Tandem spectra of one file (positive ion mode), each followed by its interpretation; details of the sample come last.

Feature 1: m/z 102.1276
74.9216; 27
65.9934; 18
59.0727; 30
58.0650; 100 C3H8N+
51.0231; 44
Annotation: Ion C6H16N+, likely [M+H]+ of C6H15N; structure open. Likely class: Organonitrogen compounds. Retention time: 1.4 min.
Possible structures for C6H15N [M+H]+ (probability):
Triethylamine, CCN(CC)CC 30%
N,N-dimethylbutylamine, CCCCN(C)C 9%
Dipropylamine, CCCNCCC 8%
none of these 53%

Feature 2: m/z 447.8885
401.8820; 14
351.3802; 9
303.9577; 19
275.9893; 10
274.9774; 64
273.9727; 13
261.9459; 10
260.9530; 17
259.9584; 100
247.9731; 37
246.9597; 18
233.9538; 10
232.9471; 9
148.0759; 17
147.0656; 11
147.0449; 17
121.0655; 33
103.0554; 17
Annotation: No annotation. Retention time: 1.5 min.

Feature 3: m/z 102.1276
74.9189; 16
63.9959; 18
58.0645; 100 C3H8N+
58.0087; 4
51.0221; 61
Annotation: Ion C6H16N+, likely [M+H]+ of C6H15N; structure open. Likely class: Organonitrogen compounds. Retention time: 1.6 min.
Possible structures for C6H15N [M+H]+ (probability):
Triethylamine, CCN(CC)CC 37%
1,3-Dimethylbutylamine, CC(C)CC(C)N 10%
N,N-dimethylbutylamine, CCCCN(C)C 8%
none of these 45%

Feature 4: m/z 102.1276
74.9254; 5
74.0935; 21
58.0636; 100 C3H8N+
55.9562; 26
50.0135; 17
Annotation: Ion C6H16N+, likely [M+H]+ of C6H15N; structure open. Likely class: Organonitrogen compounds. Retention time: 1.7 min.
Possible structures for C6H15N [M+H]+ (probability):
Triethylamine, CCN(CC)CC 38%
hexylamine, CCCCCCN 22%
Dipropylamine, CCCNCCC 6%
none of these 34%

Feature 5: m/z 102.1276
77.0357; 9
73.9382; 19
62.9817; 28
61.9838; 7
60.9859; 13
59.0706; 22
58.0652; 100 C3H8N+
50.0592; 4
Annotation: Ion C6H16N+, likely [M+H]+ of C6H15N; structure open. Likely class: Organonitrogen compounds. Retention time: 1.8 min.
Possible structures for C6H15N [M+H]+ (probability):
Triethylamine, CCN(CC)CC 43%
N,N-dimethylbutylamine, CCCCN(C)C 6%
hexylamine, CCCCCCN 6%
none of these 45%

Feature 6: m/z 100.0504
72.9363; 4
58.0649; 42
58.0272; 24 C2H4NO+
55.9329; 21
55.0285; 100 C2H3N2+
Annotation: Ion C3H6N3O+, likely [M+H]+ of C3H5N3O; structure open. Retention time: 1.8 min.

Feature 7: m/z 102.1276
65.0380; 15
60.9841; 34
58.0644; 100 C3H8N+
51.0226; 19
Annotation: Ion C6H16N+, likely [M+H]+ of C6H15N; structure open. Likely class: Organonitrogen compounds. Retention time: 1.9 min.
Possible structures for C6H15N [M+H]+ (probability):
Triethylamine, CCN(CC)CC 38%
Dipropylamine, CCCNCCC 9%
1,3-Dimethylbutylamine, CC(C)CC(C)N 9%
N,N-dimethylbutylamine, CCCCN(C)C 8%
none of these 36%

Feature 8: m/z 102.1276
74.9194; 5
73.0815; 39
72.0796; 7 C4H10N+
58.0656; 100 C3H8N+
56.9328; 14
51.0242; 15
Annotation: Ion C6H16N+, likely [M+H]+ of C6H15N; structure open. Likely class: Organonitrogen compounds. Retention time: 1.9 min.
Possible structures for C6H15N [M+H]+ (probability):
Triethylamine, CCN(CC)CC 44%
N,N-dimethylbutylamine, CCCCN(C)C 11%
hexylamine, CCCCCCN 6%
none of these 39%

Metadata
Organism listed for the study: Marine sponges, algae and tunicates
Study design: The study prioritised one sponge extract containing a new alkaloid family.
Run details: extract: n-BuOH partition of EtOH extract; method: UPLC-QTOF MS/MS, Agilent 6545; material: marine sponge n-BuOH extract
Dataset: Marine Specimens Lab
MassIVE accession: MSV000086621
